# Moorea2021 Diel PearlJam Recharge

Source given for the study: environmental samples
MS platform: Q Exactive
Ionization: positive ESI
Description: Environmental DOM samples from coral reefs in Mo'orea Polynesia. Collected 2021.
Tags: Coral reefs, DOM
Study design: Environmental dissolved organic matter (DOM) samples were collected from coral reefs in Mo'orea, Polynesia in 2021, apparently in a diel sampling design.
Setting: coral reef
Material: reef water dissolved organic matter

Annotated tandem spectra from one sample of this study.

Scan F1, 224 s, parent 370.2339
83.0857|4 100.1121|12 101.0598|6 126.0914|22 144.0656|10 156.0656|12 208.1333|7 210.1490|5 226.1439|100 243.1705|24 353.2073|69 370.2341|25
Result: Composition C18H32N3O5+; not identified further. Estimated probability 0.91.
Fragment ions: 370.2341 = C18H32N3O5+ precursor; 353.2073 = C18H29N2O5+ (loss of NH3); 243.1705 = C12H23N2O3+ (loss of C6H9NO2); 226.1439 = C12H20NO3+ (loss of C6H12N2O2); 210.1490 = C12H20NO2+ (loss of C6H12N2O3); 208.1333 = C12H18NO2+ (loss of C6H14N2O3); 156.0656 = C7H10NO3+; 144.0656 = C6H10NO3+; 126.0914 = C7H12NO+; 101.0598 = C5H9O2+; 100.1121 = C6H14N+; 83.0857 = C6H11+

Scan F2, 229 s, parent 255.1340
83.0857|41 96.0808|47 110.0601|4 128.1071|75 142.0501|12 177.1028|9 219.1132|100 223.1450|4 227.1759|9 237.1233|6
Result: Likely formula C12H18N2O4 ([M+H]+, ion C12H19N2O4+). Estimated probability 0.83.
Fragment ions: 237.1233 = C12H17N2O3+ (loss of H2O); 219.1132 = C12H15N2O2+ (loss of 2 H2O); 177.1028 = C10H13N2O+ (loss of C2H6O3); 142.0501 = C6H8NO3+ (loss of C6H11NO); 128.1071 = C7H14NO+ (loss of C5H5NO3); 110.0601 = C6H8NO+ (loss of C6H11NO3); 96.0808 = C6H10N+ (loss of C6H9NO4); 83.0857 = C6H11+ (loss of C6H8N2O4)

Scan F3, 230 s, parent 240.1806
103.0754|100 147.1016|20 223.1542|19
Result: Best structure, with high confidence: Tetraglyme, COCCOCCOCCOCCOC (C10H22O5, [M+NH4]+). Class: Organooxygen compounds. Estimated probability 0.97.
Fragment ions: 223.1542 = C10H23O5+ (loss of NH3); 147.1016 = C7H15O3+ (piece *CCOCCOCCOC); 103.0754 = C5H11O2+ (piece *CCOCCOC)
Chance of each structure for C10H22O5 [M+NH4]+: Tetraglyme, COCCOCCOCCOCCOC (0.97); other (0.03)

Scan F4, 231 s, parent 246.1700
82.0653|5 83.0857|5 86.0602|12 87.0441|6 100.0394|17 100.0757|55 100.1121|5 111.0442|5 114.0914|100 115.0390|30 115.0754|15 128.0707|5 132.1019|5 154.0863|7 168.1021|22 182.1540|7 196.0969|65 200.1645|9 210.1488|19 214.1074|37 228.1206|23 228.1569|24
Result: Composition C12H24NO4+; not identified further. Estimated probability 1.00.
Fragment ions: 210.1488 = C12H20NO2+ (loss of 2 H2O); 200.1645 = C11H22NO2+ (loss of CH2O2); 182.1540 = C11H20NO+ (loss of CH2O2 + H2O); 168.1021 = C9H14NO2+ (loss of C3H10O2); 132.1019 = C6H14NO2+ (loss of C6H10O2); 128.0707 = C6H10NO2+ (loss of C6H14O2); 115.0754 = C6H11O2+ (loss of C6H13NO2); 115.0390 = C5H7O3+ (loss of C7H17NO); 114.0914 = C6H12NO+ (loss of C6H12O3); 111.0442 = C6H7O2+ (loss of C6H17NO2); 100.1121 = C6H14N+ (loss of C6H10O4); 100.0757 = C5H10NO+ (loss of C7H14O3); 100.0394 = C4H6NO2+ (loss of C8H18O2); 87.0441 = C4H7O2+ (loss of C8H17NO2); 86.0602 = C4H8NO+ (loss of C8H16O3); 83.0857 = C6H11+ (loss of C6H13NO4); 82.0653 = C5H8N+ (loss of C7H16O4)

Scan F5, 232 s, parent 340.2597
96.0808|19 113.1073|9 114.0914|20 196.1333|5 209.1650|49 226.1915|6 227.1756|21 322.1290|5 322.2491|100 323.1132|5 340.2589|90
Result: Composition C18H34N3O3+; not identified further. Class: Lactams. Estimated probability 0.98.
Fragment ions: 340.2589 = C18H34N3O3+ precursor; 322.2491 = C18H32N3O2+ (loss of H2O); 227.1756 = C12H23N2O2+ (loss of C6H11NO); 226.1915 = C12H24N3O+ (loss of C6H10O2); 209.1650 = C12H21N2O+ (loss of C6H13NO2); 196.1333 = C11H18NO2+ (loss of C7H16N2O); 114.0914 = C6H12NO+; 113.1073 = C6H13N2+; 96.0808 = C6H10N+

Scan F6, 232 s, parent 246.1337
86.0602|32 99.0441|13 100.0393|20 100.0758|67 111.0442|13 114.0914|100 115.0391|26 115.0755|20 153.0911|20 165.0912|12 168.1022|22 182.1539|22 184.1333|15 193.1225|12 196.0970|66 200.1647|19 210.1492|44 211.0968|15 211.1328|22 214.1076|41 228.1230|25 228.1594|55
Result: Likely formula C11H19NO5 ([M+H]+, ion C11H20NO5+). Estimated probability 0.94.
Fragment ions: 228.1230 = C11H18NO4+ (loss of H2O); 214.1076 = C10H16NO4+ (loss of CH4O); 211.0968 = C11H15O4+ (loss of H2O + NH3); 196.0970 = C10H14NO3+ (loss of CH6O2); 184.1333 = C10H18NO2+ (loss of CH2O3); 168.1022 = C9H14NO2+ (loss of C2H6O3); 165.0912 = C10H13O2+ (loss of CH7NO3); 153.0911 = C9H13O2+ (loss of C2H7NO3); 115.0755 = C6H11O2+ (loss of C5H9NO3); 115.0391 = C5H7O3+ (loss of C6H13NO2); 114.0914 = C6H12NO+ (loss of C5H8O4); 111.0442 = C6H7O2+ (loss of C5H13NO3); 100.0758 = C5H10NO+ (loss of C6H10O4); 100.0393 = C4H6NO2+ (loss of C7H14O3); 99.0441 = C5H7O2+ (loss of C6H13NO3); 86.0602 = C4H8NO+ (loss of C7H12O4)

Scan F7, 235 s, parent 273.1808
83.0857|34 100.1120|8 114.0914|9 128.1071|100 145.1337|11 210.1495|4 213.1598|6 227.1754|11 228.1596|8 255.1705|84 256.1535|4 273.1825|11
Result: Likely formula C13H24N2O4 ([M+H]+, ion C13H25N2O4+). Estimated probability 0.90.
Fragment ions: 273.1825 = C13H25N2O4+ precursor; 255.1705 = C13H23N2O3+ (loss of H2O); 228.1596 = C12H22NO3+ (loss of CH3NO); 227.1754 = C12H23N2O2+ (loss of CH2O2); 213.1598 = C11H21N2O2+ (loss of C2H4O2); 210.1495 = C12H20NO2+ (loss of CH5NO2); 145.1337 = C7H17N2O+ (loss of C6H8O3); 128.1071 = C7H14NO+ (loss of C6H11NO3); 114.0914 = C6H12NO+ (loss of C7H13NO3); 100.1120 = C6H14N+ (loss of C7H11NO4); 83.0857 = C6H11+ (loss of C7H14N2O4)

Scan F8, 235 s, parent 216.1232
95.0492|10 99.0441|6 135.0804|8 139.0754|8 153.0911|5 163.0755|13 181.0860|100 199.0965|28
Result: Composition C10H18NO4+; not identified further. Estimated probability 1.00.
Fragment ions: 199.0965 = C10H15O4+ (loss of NH3); 181.0860 = C10H13O3+ (loss of H2O + NH3); 163.0755 = C10H11O2+ (loss of 2 H2O + NH3); 153.0911 = C9H13O2+ (loss of CH5NO2); 139.0754 = C8H11O2+ (loss of C2H7NO2); 135.0804 = C9H11O+ (loss of CH7NO3); 99.0441 = C5H7O2+ (loss of C5H11NO2); 95.0492 = C6H7O+ (loss of C4H11NO3)

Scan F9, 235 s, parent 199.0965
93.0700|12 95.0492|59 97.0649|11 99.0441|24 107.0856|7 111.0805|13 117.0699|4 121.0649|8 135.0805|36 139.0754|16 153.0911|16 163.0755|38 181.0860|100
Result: Composition C10H15O4+; not identified further. Estimated probability 1.00.
Fragment ions: 181.0860 = C10H13O3+ (loss of H2O); 163.0755 = C10H11O2+ (loss of 2 H2O); 153.0911 = C9H13O2+ (loss of CH2O2); 139.0754 = C8H11O2+ (loss of C2H4O2); 135.0805 = C9H11O+ (loss of CH2O2 + H2O); 121.0649 = C8H9O+ (loss of C2H6O3); 117.0699 = C9H9+ (loss of CH6O4); 111.0805 = C7H11O+ (loss of C3H4O3); 107.0856 = C8H11+ (loss of C2H4O4); 99.0441 = C5H7O2+ (loss of C5H8O2); 97.0649 = C6H9O+ (loss of C4H6O3); 95.0492 = C6H7O+ (loss of C4H8O3); 93.0700 = C7H9+ (loss of C3H6O4)

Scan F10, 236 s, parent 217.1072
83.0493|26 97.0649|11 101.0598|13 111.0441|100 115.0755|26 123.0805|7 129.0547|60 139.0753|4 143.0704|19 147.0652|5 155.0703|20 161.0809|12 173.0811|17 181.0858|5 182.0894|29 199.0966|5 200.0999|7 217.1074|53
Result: Composition C10H17O5+; not identified further. Estimated probability 0.94.
Fragment ions: 217.1074 = C10H17O5+ precursor; 199.0966 = C10H15O4+ (loss of H2O); 181.0858 = C10H13O3+ (loss of 2 H2O); 173.0811 = C8H13O4+ (loss of C2H4O); 161.0809 = C7H13O4+ (loss of C3H4O); 155.0703 = C8H11O3+ (loss of C2H6O2); 147.0652 = C6H11O4+ (loss of C4H6O); 143.0704 = C7H11O3+ (loss of C3H6O2); 139.0753 = C8H11O2+ (loss of C2H6O3); 129.0547 = C6H9O3+ (loss of C4H8O2); 123.0805 = C8H11O+ (loss of C2H6O4); 115.0755 = C6H11O2+ (loss of C4H6O3); 111.0441 = C6H7O2+ (loss of C4H10O3); 101.0598 = C5H9O2+ (loss of C5H8O3); 97.0649 = C6H9O+ (loss of C4H8O4); 83.0493 = C5H7O+ (loss of C5H10O4)

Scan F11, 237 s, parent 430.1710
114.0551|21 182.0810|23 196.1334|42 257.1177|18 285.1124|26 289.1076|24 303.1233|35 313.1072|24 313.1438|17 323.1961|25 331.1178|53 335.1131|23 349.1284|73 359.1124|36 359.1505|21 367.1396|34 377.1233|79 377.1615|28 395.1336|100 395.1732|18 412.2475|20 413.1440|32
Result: Composition C19H28NO10+; not identified further. Estimated probability 1.00.
Fragment ions: 413.1440 = C19H25O10+ (loss of NH3); 395.1336 = C19H23O9+ (loss of H2O + NH3); 377.1233 = C19H21O8+ (loss of 2 H2O + NH3); 367.1396 = C18H23O8+ (loss of CH5NO2); 359.1124 = C19H19O7+ (loss of H9NO3); 349.1284 = C18H21O7+ (loss of CH7NO3); 335.1131 = C17H19O7+ (loss of C2H9NO3); 331.1178 = C18H19O6+ (loss of CH9NO4); 313.1072 = C18H17O5+ (loss of CH11NO5); 303.1233 = C17H19O5+ (loss of C2H9NO5); 289.1076 = C16H17O5+ (loss of C3H11NO5); 285.1124 = C17H17O4+ (loss of C2H11NO6); 257.1177 = C16H17O3+ (loss of C3H11NO7); 196.1334 = C11H18NO2+; 182.0810 = C9H12NO3+

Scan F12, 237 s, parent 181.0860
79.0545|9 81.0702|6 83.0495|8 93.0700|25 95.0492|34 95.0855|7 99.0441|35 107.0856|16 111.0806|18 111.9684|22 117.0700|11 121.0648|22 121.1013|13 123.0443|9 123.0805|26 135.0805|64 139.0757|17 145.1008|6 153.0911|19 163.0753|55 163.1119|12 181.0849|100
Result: Composition C10H13O3+; not identified further. Possibly formed in the source. Estimated probability 1.00.
Fragment ions: 181.0849 = C10H13O3+ precursor; 163.0753 = C10H11O2+ (loss of H2O); 153.0911 = C9H13O2+ (loss of CO); 139.0757 = C8H11O2+ (loss of C2H2O); 135.0805 = C9H11O+ (loss of CH2O2); 123.0805 = C8H11O+ (loss of C2H2O2); 123.0443 = C7H7O2+ (loss of C3H6O); 121.0648 = C8H9O+ (loss of C2H4O2); 117.0700 = C9H9+ (loss of CH2O2 + H2O); 111.0806 = C7H11O+ (loss of C3H2O2); 107.0856 = C8H11+ (loss of C2H2O3); 99.0441 = C5H7O2+ (loss of C5H6O); 95.0855 = C7H11+ (loss of C3H2O3); 95.0492 = C6H7O+ (loss of C4H6O2); 93.0700 = C7H9+ (loss of C3H4O3); 83.0495 = C5H7O+ (loss of C5H6O2); 81.0702 = C6H9+ (loss of C4H4O3); 79.0545 = C6H7+ (loss of C4H6O3)
